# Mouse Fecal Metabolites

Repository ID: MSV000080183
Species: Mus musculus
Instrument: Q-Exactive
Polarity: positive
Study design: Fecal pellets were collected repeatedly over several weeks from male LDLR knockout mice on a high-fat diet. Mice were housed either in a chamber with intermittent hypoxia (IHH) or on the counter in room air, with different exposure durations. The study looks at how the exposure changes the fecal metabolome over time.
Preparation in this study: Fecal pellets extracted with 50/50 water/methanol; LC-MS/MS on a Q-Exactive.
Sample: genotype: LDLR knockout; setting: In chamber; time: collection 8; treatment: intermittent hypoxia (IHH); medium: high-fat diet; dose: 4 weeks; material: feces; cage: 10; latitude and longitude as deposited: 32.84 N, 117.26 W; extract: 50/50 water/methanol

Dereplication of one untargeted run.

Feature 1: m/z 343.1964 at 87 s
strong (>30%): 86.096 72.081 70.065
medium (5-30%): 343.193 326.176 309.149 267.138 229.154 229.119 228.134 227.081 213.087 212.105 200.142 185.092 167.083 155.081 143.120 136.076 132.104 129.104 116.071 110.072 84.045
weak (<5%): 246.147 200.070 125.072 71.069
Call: C15H27N4O5+; most likely C15H26N4O5 as [M+H]+. No structure assigned. (p = 0.99).
Peak formulas, by exact mass: 70.065: C4H8N+; 72.081: C4H10N+; 84.045: C4H6NO+; 86.096: C5H12N+; 116.071: C5H10NO2+; 125.072: C6H9N2O+; 136.076: C8H10NO+; 155.081: C7H11N2O2+ (loss of C8H16N2O3); 185.092: C8H13N2O3+ (loss of C7H14N2O2); 200.070: C12H10NO2+ (loss of C3H17N3O3); 213.087: C9H13N2O4+ (loss of C6H14N2O); 228.134: C10H18N3O3+ (loss of C5H9NO2); 229.119: C10H17N2O4+ (loss of C5H10N2O); 229.154: C11H21N2O3+ (loss of C4H6N2O2)

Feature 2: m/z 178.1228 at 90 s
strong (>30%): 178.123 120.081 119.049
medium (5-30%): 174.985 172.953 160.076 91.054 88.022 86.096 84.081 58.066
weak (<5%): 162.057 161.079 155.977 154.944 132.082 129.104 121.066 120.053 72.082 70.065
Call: Composition C11H16NO+; not identified further. (p = 0.98).
Structure candidates for C11H16NO [M]+, most likely first: trimethyl(phenacyl)azanium, C[N+](C)(C)CC(=O)c1ccccc1 (39%); other (61%)
Peak formulas, by exact mass: 58.066: C3H8N+ (loss of C8H8O); 70.065: C4H8N+ (loss of C7H8O); 84.081: C5H10N+ (loss of C6H6O); 86.096: C5H12N+ (loss of C6H4O); 91.054: C7H7+ (loss of C4H9NO); 119.049: C8H7O+ (loss of C3H9N); 120.081: C8H10N+ (loss of C3H6O); 178.123: C11H16NO+ (precursor)

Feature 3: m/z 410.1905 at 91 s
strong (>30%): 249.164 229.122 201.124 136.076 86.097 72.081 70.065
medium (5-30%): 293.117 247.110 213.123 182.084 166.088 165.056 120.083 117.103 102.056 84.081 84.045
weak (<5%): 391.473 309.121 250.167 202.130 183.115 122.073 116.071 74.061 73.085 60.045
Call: C19H28N3O7+; most likely C19H27N3O7 as [M+H]+. No structure assigned. Likely class: Polypeptides. (p = 0.99).
Structure candidates for C19H27N3O7 [M+H]+, most likely first: Val-Glu-Tyr, CC(C)C(N)C(=O)NC(CCC(=O)O)C(=O)NC(Cc1ccc(O)cc1)C(=O)O (48%); Glu-Val-Tyr, CC(C)C(NC(=O)C(N)CCC(=O)O)C(=O)NC(Cc1ccc(O)cc1)C(=O)O (8%); other (44%)
Peak formulas, by exact mass: 70.065: C4H8N+; 72.081: C4H10N+; 84.045: C4H6NO+; 84.081: C5H10N+; 86.097: C5H12N+; 102.056: C4H8NO2+; 116.071: C5H10NO2+; 117.103: C5H13N2O+; 136.076: C8H10NO+; 182.084: C12H10N2+•; 201.124: C9H17N2O3+; 213.123: C10H17N2O3+ (loss of C9H11NO4); 229.122: C15H17O2+ (loss of C4H11N3O5)

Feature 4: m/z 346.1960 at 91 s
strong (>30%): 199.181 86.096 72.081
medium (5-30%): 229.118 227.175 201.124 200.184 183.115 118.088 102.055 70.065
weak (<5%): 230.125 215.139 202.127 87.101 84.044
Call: C15H28N3O6+; most likely C15H27N3O6 as [M+H]+. No structure assigned. (p = 0.97).
Peak formulas, by exact mass: 70.065: C4H8N+; 72.081: C4H10N+; 86.096: C5H12N+; 102.055: C4H8NO2+; 183.115: C14H15+ (loss of CH13N3O6); 199.181: C11H23N2O+ (loss of C4H5NO5); 201.124: C9H17N2O3+ (loss of C6H11NO3); 215.139: C10H19N2O3+ (loss of C5H9NO3); 227.175: C12H23N2O2+ (loss of C3H5NO4); 229.118: C10H17N2O4+ (loss of C5H11NO2)

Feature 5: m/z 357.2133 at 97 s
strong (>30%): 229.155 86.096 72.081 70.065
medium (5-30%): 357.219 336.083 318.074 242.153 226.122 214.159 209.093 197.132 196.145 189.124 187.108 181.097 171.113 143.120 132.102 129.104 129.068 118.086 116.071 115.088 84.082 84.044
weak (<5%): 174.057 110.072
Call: C16H29N4O5+; most likely C16H28N4O5 as [M+H]+. No structure assigned. Likely class: Carboxylic acids and derivatives. (p = 1.00).
Structure candidates for C16H28N4O5 [M+H]+, most likely first: Gln-Leu-Pro, CC(C)CC(NC(=O)C(N)CCC(N)=O)C(=O)N1CCCC1C(=O)O (12%); Gln-Ile-Pro, CCC(C)C(NC(=O)C(N)CCC(N)=O)C(=O)N1CCCC1C(=O)O (8%); other (80%)
Peak formulas, by exact mass: 70.065: C4H8N+; 72.081: C4H10N+; 84.044: C4H6NO+; 84.082: C5H10N+; 86.096: C5H12N+; 116.071: C5H10NO2+; 118.086: C5H12NO2+; 132.102: C6H14NO2+; 171.113: C8H15N2O2+ (loss of C8H14N2O3); 181.097: C9H13N2O2+ (loss of C7H16N2O3); 187.108: C8H15N2O3+ (loss of C8H14N2O2); 189.124: C8H17N2O3+ (loss of C8H12N2O2); 196.145: C10H18N3O+ (loss of C6H11NO4); 209.093: C10H13N2O3+ (loss of C6H16N2O2); 214.159: C15H20N+ (loss of CH9N3O5); 226.122: C15H16NO+ (loss of CH13N3O4); 229.155: C11H21N2O3+ (loss of C5H8N2O2)

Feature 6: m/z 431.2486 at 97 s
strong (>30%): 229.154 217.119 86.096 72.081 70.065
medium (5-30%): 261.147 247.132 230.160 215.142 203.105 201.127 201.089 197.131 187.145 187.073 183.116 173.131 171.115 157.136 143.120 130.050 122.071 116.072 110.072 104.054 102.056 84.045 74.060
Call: C19H35N4O7+; most likely C19H34N4O7 as [M+H]+. No structure assigned. (p = 0.90).
Peak formulas, by exact mass: 70.065: C4H8N+; 72.081: C4H10N+; 74.060: C3H8NO+; 84.045: C4H6NO+; 86.096: C5H12N+; 102.056: C4H8NO2+; 122.071: C6H8N3+; 130.050: C5H8NO3+; 183.116: C14H15+; 187.145: C9H19N2O2+; 201.127: C14H17O+; 217.119: C9H17N2O4+; 229.154: C11H21N2O3+; 261.147: C16H21O3+ (loss of C3H14N4O4)

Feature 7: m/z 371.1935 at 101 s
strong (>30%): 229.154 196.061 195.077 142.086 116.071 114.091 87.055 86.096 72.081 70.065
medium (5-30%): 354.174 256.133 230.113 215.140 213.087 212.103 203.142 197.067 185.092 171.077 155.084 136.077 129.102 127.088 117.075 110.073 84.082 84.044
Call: C16H27N4O6+; most likely C16H26N4O6 as [M+H]+. No structure assigned. (p = 0.99).
Structure candidates for C16H26N4O6 [M+H]+, most likely first: CC(=O)NC(C(=O)NC(CC(N)=O)C(=O)N1CCCC1C(=O)O)C(C)C (in silico) (10%); other (90%)
Peak formulas, by exact mass: 70.065: C4H8N+; 72.081: C4H10N+; 84.044: C4H6NO+; 84.082: C5H10N+; 86.096: C5H12N+; 87.055: C3H7N2O+; 114.091: C6H12NO+; 116.071: C5H10NO2+; 129.102: C6H13N2O+; 142.086: C7H12NO2+; 171.077: C7H11N2O3+; 185.092: C8H13N2O3+ (loss of C8H14N2O3); 195.077: C9H11N2O3+ (loss of C7H16N2O3); 196.061: C9H10NO4+ (loss of C7H17N3O2); 203.142: C14H19O+ (loss of C2H8N4O5); 212.103: C9H14N3O3+ (loss of C7H13NO3); 213.087: C9H13N2O4+ (loss of C7H14N2O2); 215.140: C10H19N2O3+ (loss of C6H8N2O3); 229.154: C11H21N2O3+ (loss of C5H6N2O3); 230.113: C9H16N3O4+ (loss of C7H11NO2); 256.133: C14H16N4O+•

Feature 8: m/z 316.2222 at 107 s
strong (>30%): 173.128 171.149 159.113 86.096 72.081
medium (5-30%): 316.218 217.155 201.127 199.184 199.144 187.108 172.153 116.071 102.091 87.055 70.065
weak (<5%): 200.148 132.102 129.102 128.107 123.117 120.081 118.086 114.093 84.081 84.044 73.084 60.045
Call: C15H30N3O4+; most likely C15H29N3O4 as [M+H]+. No structure assigned. (p = 0.97).
Structure candidates for C15H29N3O4 [M+H]+, most likely first: CC(C)C(N)C(=O)NC(C(=O)NC(C(=O)O)C(C)C)C(C)C (23%); other (77%)
Peak formulas, by exact mass: 60.045: C2H6NO+; 70.065: C4H8N+; 72.081: C4H10N+; 86.096: C5H12N+; 87.055: C3H7N2O+; 102.091: C5H12NO+; 116.071: C5H10NO2+; 120.081: C8H10N+ (loss of C7H20N2O4); 123.117: C9H15+ (loss of C6H15N3O4); 132.102: C6H14NO2+ (loss of C9H16N2O2); 159.113: C7H15N2O2+ (loss of C8H15NO2); 171.149: C9H19N2O+ (loss of C6H11NO3); 173.128: C8H17N2O2+ (loss of C7H13NO2); 187.108: C8H15N2O3+ (loss of C7H15NO); 199.144: C10H19N2O2+ (loss of C5H11NO2); 201.127: C14H17O+ (loss of CH13N3O3); 217.155: C10H21N2O3+ (loss of C5H9NO)
